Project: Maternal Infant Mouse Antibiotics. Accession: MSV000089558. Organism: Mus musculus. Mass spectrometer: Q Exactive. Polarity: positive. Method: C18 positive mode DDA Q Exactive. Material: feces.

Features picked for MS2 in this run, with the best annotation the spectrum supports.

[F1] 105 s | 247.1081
**VS (>70%)** 156.0811 [C11H10N+ (C2H5NO3 lost)] 224.9276
**S (30-70%)** 247.1079 [precursor] 230.0815 [C13H12NO3+ (NH3 lost)] 147.0919 [C9H11N2+] 105.0335 [C7H5O+]
**M (10-30%)** 85.0286 [C4H5O2+] 162.0548 [C9H8NO2+ (C4H7NO lost)] 230.0490 188.0707 [C11H10NO2+ (C2H5NO lost)] 86.0967 229.0973 [C13H13N2O2+ (H2O lost)] 144.0811 [C10H10N+] 202.1342 130.0654 [C9H8N+] 208.0604 206.9167 93.0700 [C7H9+]
Composition C13H15N2O3+; not identified further. Estimated probability 0.91.

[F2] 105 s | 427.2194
**VS (>70%)** 213.1236 [C10H17N2O3+]
**S (30-70%)** 70.0655 [C4H8N+]
**M (10-30%)** 116.0707 [C5H10NO2+] 74.0604 [C3H8NO+] 72.0811 [C4H10N+]
**W (<10%)** 84.0809 [C5H10N+] 177.0549 [C10H9O3+] 214.1269 295.1657 [C15H23N2O4+] 266.1503 [C13H20N3O3+] 229.1553 [C11H21N2O3+] 201.1236 [C9H17N2O3+] 86.0966 [C5H12N+] 98.0601 [C5H8NO+] 110.0716 [C5H8N3+] 343.1667 197.0925 120.0811
Ion C19H31N4O7+, likely [M+H]+ of C19H30N4O7; structure open. Estimated probability 0.95.
Structure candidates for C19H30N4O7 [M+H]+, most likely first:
- CC(=O)NC(C)C(=O)NC(C(=O)N1CCCC1C(=O)N1CCCC1C(=O)O)C(C)O (in silico) 0.20
- none of these 0.80

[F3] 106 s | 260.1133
**VS (>70%)** 152.0708 [C8H10NO2+] 126.0915
**S (30-70%)** 183.0654 [C9H11O4+ (C2H7NO2 lost)] 86.0966 84.0810
**M (10-30%)** 225.0761 [C11H13O5+ (H2O + NH3 lost)] 243.0868 [C11H15O6+ (NH3 lost)] 179.0705 [C10H11O3+ (CH7NO3 lost)] 137.0599 [C8H9O2+] 134.0602 165.0548 [C9H9O3+ (C2H9NO3 lost)] 188.0705 [C11H10NO2+ (H8O4 lost)] 132.1021
**W (<10%)** 238.9299 127.0948 109.1013 [C8H13+] 155.0703 [C8H11O3+] 225.1118
Composition C11H18NO6+; not identified further. Estimated probability 0.98.

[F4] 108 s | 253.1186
**VS (>70%)** 208.0607 [C10H10NO4+ (C2H7N lost)] 162.0552 [C9H8NO2+ (C3H9NO2 lost)]
**S (30-70%)** 136.0759 [C8H10NO+] 208.0971 [C11H14NO3+ (CH3NO lost)]
**M (10-30%)** 153.0549 [C8H9O3+] 238.9301 235.1443 209.0644 237.9459 139.0505 [C6H7N2O2+] 116.0708 [C5H10NO2+] 70.0655 [C4H8N+]
**W (<10%)** 125.0597 [C7H9O2+] 149.0964 [C10H13O+] 107.0493 [C7H7O+] 121.0649 [C8H9O+] 115.0754 [C6H11O2+] 179.1068 [C11H15O2+ (CH2N2O2 lost)]
Composition C12H17N2O4+; not identified further. Estimated probability 0.98.

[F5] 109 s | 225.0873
**VS (>70%)** 162.0552 [C9H8NO2+ (CH5NO2 lost)] 208.0607 [C10H10NO4+ (NH3 lost)]
**M (10-30%)** 209.0642 163.0584
**W (<10%)** 165.0549 [C9H9O3+ (CH4N2O lost)] 121.0650 [C8H9O+] 93.0701 [C7H9+] 87.0442 178.0500 180.1020
Ion C10H13N2O4+, likely [M+NH4]+ of C10H9NO4; structure open. Estimated probability 0.94.

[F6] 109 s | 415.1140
**VS (>70%)** 208.0607 [C10H10NO4+] 162.0552 [C9H8NO2+]
**M (10-30%)** 209.0641
**W (<10%)** 163.0585 190.0500
Composition C20H19N2O8+; not identified further. Estimated probability 0.98.

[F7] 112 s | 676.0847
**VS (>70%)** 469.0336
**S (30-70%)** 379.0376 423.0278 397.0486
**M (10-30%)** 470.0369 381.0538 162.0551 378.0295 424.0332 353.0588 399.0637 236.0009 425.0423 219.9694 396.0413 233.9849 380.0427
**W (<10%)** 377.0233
Unassigned.

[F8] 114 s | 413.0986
**VS (>70%)** 162.0553 [C9H8NO2+]
**S (30-70%)** 321.0875 [C18H13N2O4+ (C2H4O4 lost)] 208.0608 [C10H10NO4+]
**M (10-30%)** 367.0931 [C19H15N2O6+ (CH2O2 lost)] 190.0501 [C10H8NO3+] 322.0911 349.0825 [C19H13N2O5+ (CH2O2 + H2O lost)]
**W (<10%)** 368.0965 160.0396 [C9H6NO2+] 161.0476 219.0802 [C16H11O+] 116.0708 70.0656 350.0856 303.0770 395.0879 153.0548
Tentative composition C20H17N2O8+. Estimated probability 0.65.

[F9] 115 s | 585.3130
**VS (>70%)** 230.1391 [C11H20NO4+] 70.0655 [C4H8N+] 213.1236 [C10H17N2O3+]
**S (30-70%)** 98.0602 [C5H8NO+] 309.1813 [C16H25N2O4+] 194.1177 [C11H16NO2+] 310.1755 [C15H24N3O4+] 212.1284 [C11H18NO3+] 291.1707 [C16H23N2O3+] 126.0551 [C6H8NO2+] 187.1080 [C8H15N2O3+] 261.1602 [C15H21N2O2+]
**M (10-30%)** 86.0966 [C5H12N+] 116.0708 [C5H10NO2+] 157.1339 [C8H17N2O+] 248.1496 [C11H22NO5+] 164.1072 [C10H14NO+] 231.1428
Ion C27H45N4O10+, likely [M+H]+ of C27H44N4O10; structure open. Estimated probability 0.93.
Structure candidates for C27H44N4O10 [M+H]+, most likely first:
- CC(C)CC(NCC(=O)C(O)C(O)C(O)CO)C(=O)N1CCCC1C(=O)N1CCCC1C(=O)N1CCCC1C(=O)O (in silico) 0.12
- CCC(C)C(NCC(=O)C(O)C(O)C(O)CO)C(=O)N1CCCC1C(=O)N1CCCC1C(=O)N1CCCC1C(=O)O (in silico) 0.05
- none of these 0.83

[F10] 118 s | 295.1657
**VS (>70%)** 295.1655 [precursor]
**M (10-30%)** 195.1130 [C10H15N2O2+]
**W (<10%)** 101.0599 [C5H9O2+] 136.0759 [C8H10NO+] 55.0548 [C4H7+] 196.1164 133.0762 [C8H9N2+] 83.0493 [C5H7O+] 95.0605 [C5H7N2+] 177.1025 [C10H13N2O+] 136.0620 59.0496 102.0632
Composition C15H23N2O4+; not identified further. Estimated probability 1.00.

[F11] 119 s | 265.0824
**VS (>70%)** 247.0716 [C12H11N2O4+ (H2O lost)] 265.0822 [precursor] 72.0811
**S (30-70%)** 221.0559 [C10H9N2O4+ (C2H4O lost)]
**M (10-30%)** 177.0660 [C9H9N2O2+ (C3H4O3 lost)] 120.0809 [C8H10N+] 116.0707 248.0752 166.0866 [C9H12NO2+ (C3HNO3 lost)] 121.0843
**W (<10%)** 219.0767 [C11H11N2O3+ (CH2O2 lost)] 117.0741 222.0599 122.0714 130.0864 55.0548 [C4H7+] 86.0966 160.0758
Ion C12H13N2O5+, likely [M+H]+ of C12H12N2O5; structure open. Estimated probability 0.77.
Structure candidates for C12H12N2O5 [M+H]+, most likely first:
- temodox, Cc1c(C(=O)OCCO)[n+]([O-])c2ccccc2[n+]1[O-] 0.34
- CC(O)n1cc(C(=O)O)c(=O)c2ccc(CO)nc21 (in silico) 0.03
- none of these 0.63

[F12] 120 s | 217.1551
**VS (>70%)** 146.1178 [C7H16NO2+ (C3H5NO lost)]
**S (30-70%)** 86.0966 [C5H12N+]
**M (10-30%)** 160.0760 157.1338 [C8H17N2O+ (C2H4O2 lost)] 145.0763
**W (<10%)** 147.1212 155.0705 217.1546 [precursor] 173.0811 111.0443 [C6H7O2+] 153.0910 [C9H13O2+ (CH8N2O lost)] 161.0598 144.0812 183.1019 97.0650 155.1069 95.0856 87.0999
Ion C10H21N2O3+, likely [M+H]+ of C10H20N2O3; structure open. Estimated probability 0.94.

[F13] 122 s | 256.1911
**VS (>70%)** 256.1910 [precursor]
**M (10-30%)** 238.1805 [C14H24NO2+ (H2O lost)]
**W (<10%)** 220.1699 [C14H22NO+ (2 H2O lost)] 239.1838 221.1732 96.0809 [C6H10N+]
Ion C14H26NO3+, likely [M+H]+ of C14H25NO3; structure open. Estimated probability 0.89.

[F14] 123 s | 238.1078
**VS (>70%)** 121.0650 [C8H9O+]
**M (10-30%)** 220.0972 [C12H14NO3+ (H2O lost)] 105.0337 [C7H5O+] 163.0756 [C10H11O2+ (C2H5NO2 lost)]
**W (<10%)** 122.0683 59.0497 [C3H7O+] 179.0817 149.0600 [C9H9O2+ (C3H7NO2 lost)] 238.1077 [precursor] 221.1008 221.1285 138.0916 93.0701
Composition C12H16NO4+; not identified further. Estimated probability 1.00.

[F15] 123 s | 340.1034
**VS (>70%)** 162.0552 [C9H8NO2+]
**S (30-70%)** 208.0607 [C10H10NO4+] 190.0501 [C10H8NO3+]
**M (10-30%)** 163.0585 73.0288 [C3H5O2+]
**W (<10%)** 70.0655 [C4H8N+] 86.0966 [C5H12N+] 177.0550 [C10H9O3+] 126.0551 [C6H8NO2+] 84.0810 [C5H10N+] 57.0341 [C3H5O+] 297.1447 209.0644 97.0286 69.0339 204.0659 115.0392 191.0533
Ion C15H18NO8+, likely [M+H]+ of C15H17NO8; structure open. Estimated probability 0.98.

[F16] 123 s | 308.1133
**VS (>70%)** 162.0552 [C9H8NO2+] 221.0447 [C11H9O5+ (C4H9NO lost)]
**S (30-70%)** 70.0655 [C4H8N+] 83.0494 [C5H7O+] 84.0810 [C5H10N+]
**M (10-30%)** 290.1027 [C15H16NO5+ (H2O lost)] 146.0602 [C9H8NO+] 121.0648 [C8H9O+] 190.0501 [C10H8NO3+] 72.0812 [C4H10N+] 116.0708 [C5H10NO2+] 158.0603 [C10H8NO+] 101.0598 [C5H9O2+] 86.0966 [C5H12N+] 133.1014 [C10H13+] 157.0762 197.0899 292.1184
Ion C15H18NO6+, likely [M+H]+ of C15H17NO6; structure open. Estimated probability 0.92.

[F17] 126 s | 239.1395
**VS (>70%)** 105.0337 [C7H5O+] 221.1288 [C12H17N2O2+ (H2O lost)] 163.0756 [C10H11O2+ (C2H8N2O lost)]
**S (30-70%)** 59.0497 [C3H7O+] 175.1232 [C11H15N2+ (CH2O2 + H2O lost)]
**M (10-30%)** 239.1391 [precursor] 149.0600 [C9H9O2+ (C3H10N2O lost)] 222.1326 101.0599 [C5H9O2+] 164.0791
**W (<10%)** 106.0370 194.0813 [C10H12NO3+ (C2H7N lost)] 107.0605 [C6H7N2+] 152.0709 [C8H10NO2+ (C4H9NO lost)] 89.0599 123.0804 [C8H11O+] 69.0703 [C5H9+] 176.1266
Composition C12H19N2O3+; not identified further. Estimated probability 0.91.
Structure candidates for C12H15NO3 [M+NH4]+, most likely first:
- Carbofuran, CNC(=O)Oc1cccc2c1OC(C)(C)C2 0.16
- none of these 0.84

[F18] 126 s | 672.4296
**VS (>70%)** 86.0966 [C5H12N+]
**S (30-70%)** 185.1288 [C9H17N2O2+]
**M (10-30%)** 157.1338 [C8H17N2O+] 70.0655 [C4H8N+] 129.1024 [C6H13N2O+] 84.0810 [C5H10N+] 147.1129 [C6H15N2O2+] 185.1653 [C10H21N2O+] 72.0811 [C4H10N+]
**W (<10%)** 130.0865 [C6H12NO2+] 87.0999 298.2132 [C15H28N3O3+] 258.1449 [C11H20N3O4+] 200.1394 [C9H18N3O2+] 213.1236 [C10H17N2O3+] 229.1186 [C10H17N2O4+] 213.1600 [C11H21N2O2+] 69.0702 [C5H9+]
Ion C31H58N7O9+, likely [M+H]+ of C31H57N7O9; structure open. Estimated probability 0.98.

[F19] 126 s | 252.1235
**VS (>70%)** 86.0602 [C4H8NO+]
**S (30-70%)** 107.0493 [C7H7O+]
**M (10-30%)** 104.0707 [C4H10NO2+]
**W (<10%)** 87.0442 [C4H7O2+] 252.1233 [precursor] 87.0636 108.0526
Ion C13H18NO4+, likely [M+H]+ of C13H17NO4; structure open. Estimated probability 0.98.
Structure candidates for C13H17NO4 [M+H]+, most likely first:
- O=C(O)CCCNC(=O)CCc1ccc(O)cc1 (in silico) 0.21
- none of these 0.79

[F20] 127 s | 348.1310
**VS (>70%)** 188.0920 [C8H14NO4+] 330.1197 [C15H16N5O4+ (H2O lost)]
**S (30-70%)** 348.1303 [precursor] 106.0653 [C7H8N+] 74.0604 [C3H8NO+]
**M (10-30%)** 170.0814 [C8H12NO3+] 86.0966 [C5H12N+] 182.0815 [C9H12NO3+] 87.0443 [C4H7O2+] 70.0655 [C4H8N+] 84.0810 [C5H10N+] 158.0813 [C7H12NO3+] 72.0811 [C4H10N+] 244.1084 [C13H14N3O2+] 111.0442 [C6H7O2+] 132.0446 [C8H6NO+] 160.0969 [C7H14NO3+] 329.1140
The ion is best explained as C15H18N5O5+.

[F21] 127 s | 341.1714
**VS (>70%)** 163.0756 [C10H11O2+]
**S (30-70%)** 105.0337 [C7H5O+]
**M (10-30%)** 341.1723 [precursor] 126.0551 [C6H8NO2+]
**W (<10%)** 297.1446 [C14H21N2O5+ (C2H4O lost)] 86.0966 [C5H12N+] 166.0501 [C8H8NO3+] 84.0810 [C5H10N+] 108.0446 [C6H6NO+] 206.0813 [C11H12NO3+] 70.0655 [C4H8N+] 323.1601 [C16H23N2O5+ (H2O lost)] 178.0864 [C10H12NO2+] 225.1596 224.0922 138.0553 116.0710 152.0710
Tentative composition C16H25N2O6+. Estimated probability 0.50.

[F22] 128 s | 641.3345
**VS (>70%)** 136.0760 [C8H10NO+]
**M (10-30%)** 129.1024 [C6H13N2O+] 84.0810 [C5H10N+] 147.1131 [C6H15N2O2+] 130.0865 [C6H12NO2+] 104.0530 [C4H10NS+] 86.0966 [C5H12N+]
**W (<10%)** 364.1331 [C17H22N3O4S+] 260.1971 [C12H26N3O3+] 137.0793 219.0801 201.0692 [C8H13N2O2S+] 70.0654 [C4H8N+] 191.0848 56.0500 [C3H6N+] 223.1081 [C11H15N2O3+] 382.1435 [C17H24N3O5S+] 249.1601 [C14H21N2O2+]
Ion C29H49N6O8S+, likely [M+H]+ of C29H48N6O8S; structure open. Class: Polypeptides. Estimated probability 0.97.

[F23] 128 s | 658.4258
**VS (>70%)** 86.0966 [C5H12N+]
**S (30-70%)** 72.0812 [C4H10N+] 175.1192 [C6H15N4O2+] 70.0655 [C4H8N+] 74.0604 [C3H8NO+] 254.1503 [C12H20N3O3+]
**M (10-30%)** 171.1131 [C8H15N2O2+] 158.0928 [C6H12N3O2+] 116.0708 [C5H10NO2+] 272.1605 [C12H22N3O4+] 156.1134 [C7H14N3O+] 60.0561 173.1287 [C8H17N2O2+] 325.2247 [C16H29N4O3+] 185.1651 [C10H21N2O+] 226.1556 [C11H20N3O2+] 129.1025 [C6H13N2O+] 271.1769 [C12H23N4O3+]
Ion C29H56N9O8+, likely [M+H]+ of C29H55N9O8; structure open. Estimated probability 0.98.

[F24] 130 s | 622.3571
**VS (>70%)** 120.0809 [C8H10N+]
**S (30-70%)** 86.0966 [C5H12N+] 198.0874 [C8H12N3O3+] 129.1024 [C6H13N2O+]
**M (10-30%)** 147.1129 [C6H15N2O2+] 84.0810 [C5H10N+] 130.0865 [C6H12NO2+] 70.0655 [C4H8N+] 177.1025 [C10H13N2O+] 260.1969 [C12H26N3O3+] 141.0659 [C6H9N2O2+] 335.1720 [C16H23N4O4+] 159.0765 [C6H11N2O3+]
**W (<10%)** 153.0662 [C7H9N2O2+] 110.0714 [C5H8N3+] 121.0843 116.0708 [C5H10NO2+] 131.0817 [C5H11N2O2+]
Composition C29H48N7O8+; not identified further. Class: Polypeptides. Estimated probability 0.97.

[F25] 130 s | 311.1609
**VS (>70%)** 311.1607 [precursor]
**S (30-70%)** 136.0395 [C7H6NO2+]
**W (<10%)** 193.0973 [C10H13N2O2+] 211.1080 [C10H15N2O3+] 176.0569 293.1504 [C15H21N2O4+ (H2O lost)] 96.0445 [C5H6NO+] 137.0428 120.0810 [C8H10N+] 101.0599 [C5H9O2+] 267.1340 [C13H19N2O4+ (C2H4O lost)] 86.0966 [C5H12N+] 55.0548 [C4H7+] 105.0700 [C8H9+] 84.0810 [C5H10N+] 293.1360 137.0602 112.0394
Best formula C15H22N2O5 as [M+H]+; not identified further.

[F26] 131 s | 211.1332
**VS (>70%)** 133.1013 [C10H13+ (C2H6O3 lost)] 149.0600
**S (30-70%)** 151.1120 [C10H15O+ (C2H4O2 lost)] 105.0336
**M (10-30%)** 211.1331 [precursor] 193.1224 [C12H17O2+ (H2O lost)] 147.1170 [C11H15+ (CH2O2 + H2O lost)] 105.0700 [C8H9+] 155.0705 [C8H11O3+ (C4H8 lost)] 93.0700 [C7H9+] 69.0703 [C5H9+] 175.1120 [C12H15O+ (2 H2O lost)] 91.0543 [C7H7+] 134.1046
**W (<10%)** 109.0649 [C7H9O+] 81.0701 [C6H9+] 131.0858 [C10H11+ (C2H8O3 lost)] 137.0598 [C8H9O2+ (C4H10O lost)]
Level 3: C12H18O3 | [M+H]+ | Jasmonic acid or isomer | CCC=CCC1C(=O)CCC1CC(=O)O

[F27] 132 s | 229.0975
**VS (>70%)** 158.0966 [C11H12N+ (C2HNO2 lost)]
**S (30-70%)** 229.0974 [precursor] 188.0707 [C11H10NO2+ (C2H3N lost)]
**M (10-30%)** 214.0864 183.0919 [C12H11N2+ (CH2O2 lost)] 168.0809 [C12H10N+ (CH3NO2 lost)] 130.0653 [C9H8N+ (C4H5NO2 lost)] 146.0602 [C9H8NO+ (C4H5NO lost)]
**W (<10%)** 144.0810 [C10H10N+ (C3H3NO2 lost)] 133.1014 [C10H13+ (C3N2O2 lost)] 154.0653 [C11H8N+ (C2H5NO2 lost)] 184.0953 74.0240 [C2H4NO2+] 105.0701 [C8H9+] 149.0599 157.0888 155.0703 102.0550
Composition C13H13N2O2+; not identified further. Estimated probability 1.00.

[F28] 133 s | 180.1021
**VS (>70%)** 80.0498 [C5H6N+] 180.1021 [precursor]
**S (30-70%)** 101.0599 [C5H9O2+ (C5H5N lost)] 55.0548 [C4H7+]
**M (10-30%)** 111.9685 112.9670 150.0916 [C9H12NO+ (CH2O lost)] 83.0494 [C5H7O+ (C5H7NO lost)]
**W (<10%)** 120.0810 [C8H10N+ (C2H4O2 lost)] 94.0653 [C6H8N+ (C4H6O2 lost)] 135.0806 [C9H11O+ (CH3NO lost)] 105.0337 [C7H5O+ (C3H9NO lost)] 139.9635 140.9619 59.0497 [C3H7O+] 129.9791 152.1073 [C9H14NO+ (CO lost)] 158.9726
Composition C10H14NO2+; not identified further. Estimated probability 0.99.
Structure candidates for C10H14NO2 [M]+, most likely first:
- carboxybutylpyridinium, O=C(O)CCCC[n+]1ccccc1 0.16
- none of these 0.84

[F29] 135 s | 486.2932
**VS (>70%)** 86.0966 [C5H12N+]
**S (30-70%)** 215.1394 [C10H19N2O3+] 70.0655 [C4H8N+] 199.1807 [C11H23N2O+]
**M (10-30%)** 147.1130 [C6H15N2O2+] 227.1758 [C12H23N2O2+] 129.1024 [C6H13N2O+] 130.0865 [C6H12NO2+] 260.1974 [C12H26N3O3+] 72.0812 [C4H10N+] 187.1080 [C8H15N2O3+] 84.0810 [C5H10N+] 302.1716 [C13H24N3O5+] 157.0974 [C7H13N2O2+] 185.0922 [C8H13N2O3+]
**W (<10%)** 162.0552 [C9H8NO2+] 185.1283 [C9H17N2O2+] 216.1429
Ion C22H40N5O7+, likely [M+H]+ of C22H39N5O7; structure open. Estimated probability 0.96.
